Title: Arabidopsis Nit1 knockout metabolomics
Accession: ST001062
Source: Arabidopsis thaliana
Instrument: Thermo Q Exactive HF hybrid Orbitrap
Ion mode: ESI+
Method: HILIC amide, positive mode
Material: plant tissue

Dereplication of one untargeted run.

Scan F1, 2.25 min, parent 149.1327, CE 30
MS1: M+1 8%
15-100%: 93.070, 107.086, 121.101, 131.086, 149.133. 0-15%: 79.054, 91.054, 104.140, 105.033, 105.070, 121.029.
Ion formula C11H17+; adduct and structure open.
Fragment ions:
- 79.054 C6H7+
- 91.054 C7H7+
- 93.070 C7H9+
- 105.070 C8H9+
- 107.086 C8H11+
- 121.101 C9H13+
- 149.133 precursor

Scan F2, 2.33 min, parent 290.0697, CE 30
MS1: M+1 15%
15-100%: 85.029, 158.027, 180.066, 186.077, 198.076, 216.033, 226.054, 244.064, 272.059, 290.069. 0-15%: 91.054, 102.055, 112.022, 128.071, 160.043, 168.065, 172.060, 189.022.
Likely formula C11H15NO6S ([M+H]+, ion C11H16NO6S+).
Fragment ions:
- 85.029 C4H5O2+
- 91.054 C7H7+
- 102.055 C4H8NO2+
- 112.022 C5H6NS+
- 128.071 C6H10NO2+
- 158.027 C6H8NO2S+
- 160.043 C6H10NO2S+
- 168.065 C8H10NO3+
- 172.060 C7H10NO4+
- 180.066 C9H10NO3+
- 186.077 C8H12NO4+
- 189.022 C7H9O4S+
- 198.076 C9H12NO4+
- 216.033 C8H10NO4S+
- 226.054 C10H12NO3S+
- 244.064 C10H14NO4S+
- 272.059 C11H14NO5S+
- 290.069 precursor

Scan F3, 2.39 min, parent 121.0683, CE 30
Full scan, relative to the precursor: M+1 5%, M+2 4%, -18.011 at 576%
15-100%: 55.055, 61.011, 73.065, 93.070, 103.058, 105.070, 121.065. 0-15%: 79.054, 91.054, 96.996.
Likely formula C5H12OS ([M+H]+, ion C5H13OS+). Class: Organooxygen compounds.
Ranked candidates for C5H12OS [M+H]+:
- 4-methylsulanylbutan-2-ol, CSCCC(C)O, p=45%
- other, p=55%
Fragment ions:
- 55.055 C4H7+
- 61.011 C2H5S+
- 73.065 C4H9O+
- 103.058 C5H11S+

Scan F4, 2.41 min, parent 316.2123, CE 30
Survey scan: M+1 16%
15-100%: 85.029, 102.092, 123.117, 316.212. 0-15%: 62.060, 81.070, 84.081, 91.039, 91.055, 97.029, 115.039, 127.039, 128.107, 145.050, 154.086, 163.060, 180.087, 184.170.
Likely formula C16H29NO5 ([M+H]+, ion C16H30NO5+).
Ranked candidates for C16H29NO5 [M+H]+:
- CC1(C)CC(OC(=O)CCCC(=O)O)CC(C)(C)N1CCO (in silico), p=5%
- COC(=O)CCC(=O)OCCN1C(C)(C)CC(O)CC1(C)C, p=3%
- COC(=O)CCC(=O)OC1CC(C)(C)N(CCO)C(C)(C)C1 (in silico), p=3%
- other, p=89%
Fragment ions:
- 62.060 C2H8NO+
- 81.070 C6H9+
- 85.029 C4H5O2+
- 102.092 C5H12NO+
- 123.117 C9H15+
- 127.039 C6H7O3+
- 145.050 C6H9O4+
- 180.087 C6H14NO5+
- 316.212 precursor

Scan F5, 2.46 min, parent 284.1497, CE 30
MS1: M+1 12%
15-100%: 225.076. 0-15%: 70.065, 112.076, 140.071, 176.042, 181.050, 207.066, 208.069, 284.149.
Ion formula C14H22NO5+; adduct and structure open.
Fragment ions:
- 112.076 C6H10NO+
- 181.050 C9H9O4+
- 225.076 C11H13O5+
- 284.149 precursor

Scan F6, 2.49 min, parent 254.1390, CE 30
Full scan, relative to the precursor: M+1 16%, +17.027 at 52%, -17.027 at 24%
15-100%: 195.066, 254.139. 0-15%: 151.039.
Likely formula C13H20NO4 ([M]+, ion C13H20NO4+).
Ranked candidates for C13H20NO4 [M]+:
- 2-(4-hydroxy-3-methoxybenzoyl)oxyethyl-trimethylazanium, COc1cc(C(=O)OCC[N+](C)(C)C)ccc1O (in silico), p=15%
- other, p=85%
Fragment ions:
- 151.039 C8H7O3+
- 195.066 C10H11O4+
- 254.139 precursor

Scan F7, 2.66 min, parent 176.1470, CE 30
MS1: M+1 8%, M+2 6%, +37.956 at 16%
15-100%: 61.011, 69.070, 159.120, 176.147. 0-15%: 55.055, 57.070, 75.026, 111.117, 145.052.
Ion formula C9H22NS+; adduct and structure open.
Fragment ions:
- 55.055 C4H7+
- 61.011 C2H5S+
- 69.070 C5H9+
- 111.117 C8H15+
- 159.120 C9H19S+
- 176.147 precursor

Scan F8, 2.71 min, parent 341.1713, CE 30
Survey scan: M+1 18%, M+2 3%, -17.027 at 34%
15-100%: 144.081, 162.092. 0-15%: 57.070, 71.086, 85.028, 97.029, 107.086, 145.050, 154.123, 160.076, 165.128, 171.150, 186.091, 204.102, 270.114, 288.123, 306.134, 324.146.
Likely formula C16H21NO6 ([M+NH4]+, ion C16H25N2O6+). Class: Nucleoside and nucleotide analogues.
Ranked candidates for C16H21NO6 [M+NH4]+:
- OCCc1cn(C2OC(CO)C(O)C(O)C2O)c2ccccc12 (in silico), p=15%
- OCC1OC(OCCc2c[nH]c3ccccc23)C(O)C(O)C1O, p=11%
- other, p=74%
Fragment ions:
- 85.028 C4H5O2+
- 144.081 C10H10N+
- 154.123 C9H16NO+
- 162.092 C10H12NO+
- 171.150 C9H19N2O+
- 186.091 C12H12NO+
- 204.102 C12H14NO2+
- 288.123 C16H18NO4+
- 306.134 C16H20NO5+

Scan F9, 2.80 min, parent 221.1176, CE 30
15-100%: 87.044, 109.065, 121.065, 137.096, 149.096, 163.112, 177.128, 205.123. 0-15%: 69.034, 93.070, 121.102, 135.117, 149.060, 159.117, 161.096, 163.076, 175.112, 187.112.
Ion formula C13H17O3+; adduct and structure open.
Fragment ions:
- 69.034 C4H5O+
- 87.044 C4H7O2+
- 93.070 C7H9+
- 109.065 C7H9O+
- 121.065 C8H9O+
- 121.102 C9H13+
- 135.117 C10H15+
- 137.096 C9H13O+
- 149.060 C9H9O2+
- 149.096 C10H13O+
- 159.117 C12H15+
- 161.096 C11H13O+
- 163.076 C10H11O2+
- 163.112 C11H15O+
- 175.112 C12H15O+
- 177.128 C12H17O+

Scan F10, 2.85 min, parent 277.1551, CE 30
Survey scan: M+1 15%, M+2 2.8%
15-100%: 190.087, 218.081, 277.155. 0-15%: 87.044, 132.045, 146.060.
Likely formula C15H21N2O3 ([M]+, ion C15H21N2O3+).
Ranked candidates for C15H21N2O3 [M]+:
- C[N+](C)(C)CCOC(=O)CC1C(=O)Nc2ccccc21 (in silico), p=13%
- other, p=87%
Fragment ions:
- 132.045 C8H6NO+
- 146.060 C9H8NO+
- 190.087 C11H12NO2+
- 218.081 C12H12NO3+
- 277.155 precursor

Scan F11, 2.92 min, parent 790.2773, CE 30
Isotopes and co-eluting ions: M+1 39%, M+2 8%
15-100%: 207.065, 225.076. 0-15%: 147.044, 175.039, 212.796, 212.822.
Likely formula C34H44O20 ([M+NH4]+, ion C34H48NO20+).
Fragment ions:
- 175.039 C10H7O3+
- 207.065 C11H11O4+
- 225.076 C11H13O5+

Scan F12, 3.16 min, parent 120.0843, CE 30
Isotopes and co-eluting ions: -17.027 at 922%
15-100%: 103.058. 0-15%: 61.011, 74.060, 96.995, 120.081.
Ion formula C5H14NS+; adduct and structure open.
Fragment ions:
- 61.011 C2H5S+
- 103.058 C5H11S+

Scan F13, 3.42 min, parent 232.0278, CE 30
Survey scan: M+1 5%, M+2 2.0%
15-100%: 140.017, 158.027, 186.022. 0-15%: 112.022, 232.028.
Likely formula C8H9NO5S ([M+H]+, ion C8H10NO5S+).
Ranked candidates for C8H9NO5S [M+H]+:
- O=C(O)C1CSC2(C(=O)O)CCC(=O)N12, p=38%
- other, p=62%
Fragment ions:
- 112.022 C5H6NS+
- 140.017 C6H6NOS+
- 158.027 C6H8NO2S+
- 186.022 C7H8NO3S+
- 232.028 precursor

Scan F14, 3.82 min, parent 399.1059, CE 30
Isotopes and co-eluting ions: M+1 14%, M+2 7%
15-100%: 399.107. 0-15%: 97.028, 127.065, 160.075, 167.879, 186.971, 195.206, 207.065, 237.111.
Likely formula C16H24O9 ([M+K]+, ion C16H24KO9+). Another ion of the same compound would help confirm this.
Fragment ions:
- 97.028 C5H5O2+
- 207.065 C11H11O4+
- 399.107 precursor

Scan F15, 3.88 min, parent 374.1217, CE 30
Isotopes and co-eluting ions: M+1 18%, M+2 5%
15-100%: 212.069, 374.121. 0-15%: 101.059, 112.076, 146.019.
Likely formula C14H25NO8 ([M+K]+, ion C14H25KNO8+). Another ion of the same compound would help confirm this.
Fragment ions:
- 101.059 C5H9O2+
- 112.076 C6H10NO+
- 212.069 C8H15KNO3+
- 374.121 precursor

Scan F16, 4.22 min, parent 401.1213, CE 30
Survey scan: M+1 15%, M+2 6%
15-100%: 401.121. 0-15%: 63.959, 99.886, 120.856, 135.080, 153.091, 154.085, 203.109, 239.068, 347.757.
Likely formula C16H26O9 ([M+K]+, ion C16H26KO9+). Another ion of the same compound would help confirm this.
Fragment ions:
- 135.080 C9H11O+
- 153.091 C9H13O2+
- 239.068 C10H16KO4+
- 401.121 precursor

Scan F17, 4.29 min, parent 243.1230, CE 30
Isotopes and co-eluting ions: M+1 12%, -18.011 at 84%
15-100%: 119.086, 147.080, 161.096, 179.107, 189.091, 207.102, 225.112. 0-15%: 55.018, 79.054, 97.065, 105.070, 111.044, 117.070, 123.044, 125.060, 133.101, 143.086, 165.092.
Likely formula C12H18O5 ([M+H]+, ion C12H19O5+).
Fragment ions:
- 79.054 C6H7+
- 97.065 C6H9O+
- 105.070 C8H9+
- 111.044 C6H7O2+
- 117.070 C9H9+
- 119.086 C9H11+
- 133.101 C10H13+
- 143.086 C11H11+
- 147.080 C10H11O+
- 161.096 C11H13O+
- 165.092 C10H13O2+
- 179.107 C11H15O2+
- 189.091 C12H13O2+
- 207.102 C12H15O3+
- 225.112 C12H17O4+

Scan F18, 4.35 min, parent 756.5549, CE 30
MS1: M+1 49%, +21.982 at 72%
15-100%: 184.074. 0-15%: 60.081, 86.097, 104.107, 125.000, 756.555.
phosphatidylcholine; PC 34:3; C42H78NO8P; [M+H]+. Only the total of carbons and double bonds is known.
Fragment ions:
- 86.097 C5H12N+
- 125.000 C2H6O4P+
- 184.074 C5H15NO4P+
- 756.555 precursor

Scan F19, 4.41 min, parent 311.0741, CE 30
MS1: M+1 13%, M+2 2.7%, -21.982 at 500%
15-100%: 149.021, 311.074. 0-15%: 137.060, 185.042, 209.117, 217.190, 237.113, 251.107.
Likely formula C12H16O8 ([M+Na]+, ion C12H16NaO8+).
Ranked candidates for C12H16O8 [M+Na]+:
- Cc1occc(=O)c1OC1OC(CO)C(O)C(O)C1O, p=19%
- Glucosylisomaltol, CC(=O)c1occc1OC1OC(CO)C(O)C(O)C1O, p=5%
- other, p=76%
Fragment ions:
- 149.021 C6H6NaO3+
- 185.042 C6H10NaO5+
- 311.074 precursor

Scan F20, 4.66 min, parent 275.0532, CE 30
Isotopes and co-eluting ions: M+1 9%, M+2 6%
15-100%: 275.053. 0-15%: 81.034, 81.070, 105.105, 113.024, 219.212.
Likely formula C9H16O7 ([M+K]+, ion C9H16KO7+). Another ion of the same compound would help confirm this.
Fragment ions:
- 81.034 C5H5O+
- 81.070 C6H9+
- 113.024 C5H5O3+
- 275.053 precursor

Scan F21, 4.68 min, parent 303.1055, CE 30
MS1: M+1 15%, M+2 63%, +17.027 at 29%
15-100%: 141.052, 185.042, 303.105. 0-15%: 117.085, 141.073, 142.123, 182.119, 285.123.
Likely formula C11H20O8 ([M+Na]+, ion C11H20NaO8+).
Fragment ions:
- 141.052 C5H10NaO3+
- 185.042 C6H10NaO5+
- 303.105 precursor

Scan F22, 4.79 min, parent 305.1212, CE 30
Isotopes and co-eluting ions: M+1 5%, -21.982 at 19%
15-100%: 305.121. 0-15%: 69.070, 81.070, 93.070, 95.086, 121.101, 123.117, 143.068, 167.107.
Likely formula C11H22O8 ([M+Na]+, ion C11H22NaO8+).
Fragment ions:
- 69.070 C5H9+
- 81.070 C6H9+
- 93.070 C7H9+
- 95.086 C7H11+
- 121.101 C9H13+
- 123.117 C9H15+
- 143.068 C5H12NaO3+
- 167.107 C10H15O2+
- 305.121 precursor

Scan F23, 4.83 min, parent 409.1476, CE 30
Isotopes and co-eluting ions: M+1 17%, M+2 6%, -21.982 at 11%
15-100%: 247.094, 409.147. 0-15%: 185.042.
Likely formula C18H26O9 ([M+Na]+, ion C18H26NaO9+).
Fragment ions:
- 247.094 C12H16NaO4+
- 409.147 precursor

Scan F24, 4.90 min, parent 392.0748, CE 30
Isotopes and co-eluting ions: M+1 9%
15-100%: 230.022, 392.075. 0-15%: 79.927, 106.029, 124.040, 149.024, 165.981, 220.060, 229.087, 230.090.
Likely formula C16H19NO8 ([M+K]+, ion C16H19KNO8+). Another ion of the same compound would help confirm this.
Fragment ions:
- 230.022 C10H9KNO3+
- 392.075 precursor

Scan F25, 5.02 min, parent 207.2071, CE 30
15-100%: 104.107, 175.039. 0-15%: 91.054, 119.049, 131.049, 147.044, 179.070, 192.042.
Ion formula C10H27N2O2+; adduct and structure open.
Fragment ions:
- 104.107 C5H14NO+

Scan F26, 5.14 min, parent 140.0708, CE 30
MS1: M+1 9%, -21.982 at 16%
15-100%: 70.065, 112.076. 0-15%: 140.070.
Ion formula C7H10NO2+; adduct and structure open. Class: Carboxylic acids and derivatives. May be an in-source fragment.
Fragment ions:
- 70.065 C4H8N+
- 112.076 C6H10NO+
- 140.070 precursor

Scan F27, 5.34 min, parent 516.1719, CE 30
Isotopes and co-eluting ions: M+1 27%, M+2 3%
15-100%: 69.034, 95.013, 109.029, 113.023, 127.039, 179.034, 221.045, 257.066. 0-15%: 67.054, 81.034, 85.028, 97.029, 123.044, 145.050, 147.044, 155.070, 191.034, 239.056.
Likely formula C22H26O13 ([M+NH4]+, ion C22H30NO13+).
Fragment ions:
- 69.034 C4H5O+
- 85.028 C4H5O2+
- 95.013 C5H3O2+
- 109.029 C6H5O2+
- 113.023 C5H5O3+
- 123.044 C7H7O2+
- 127.039 C6H7O3+
- 145.050 C6H9O4+
- 155.070 C8H11O3+
- 179.034 C9H7O4+
- 191.034 C10H7O4+
- 221.045 C11H9O5+
- 239.056 C11H11O6+
- 257.066 C11H13O7+

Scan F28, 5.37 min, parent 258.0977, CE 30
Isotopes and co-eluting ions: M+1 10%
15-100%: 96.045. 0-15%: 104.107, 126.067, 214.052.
Ion formula C11H16NO6+; adduct and structure open.
Fragment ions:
- 96.045 C5H6NO+

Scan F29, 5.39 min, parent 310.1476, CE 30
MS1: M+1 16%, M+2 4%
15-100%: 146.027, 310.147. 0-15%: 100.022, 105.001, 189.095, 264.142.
Likely formula C16H23NO3S ([M+H]+, ion C16H24NO3S+). Class: Carboxylic acids and derivatives.
Ranked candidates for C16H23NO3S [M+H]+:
- CCC(C)(C)c1ccc(OCC2NC(C(=O)O)CS2)cc1, p=16%
- Cc1ccc(C(C)(C)C)c(OCC2NC(C(=O)O)CS2)c1, p=4%
- other, p=80%
Fragment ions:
- 100.022 C4H6NS+
- 146.027 C5H8NO2S+
- 310.147 precursor
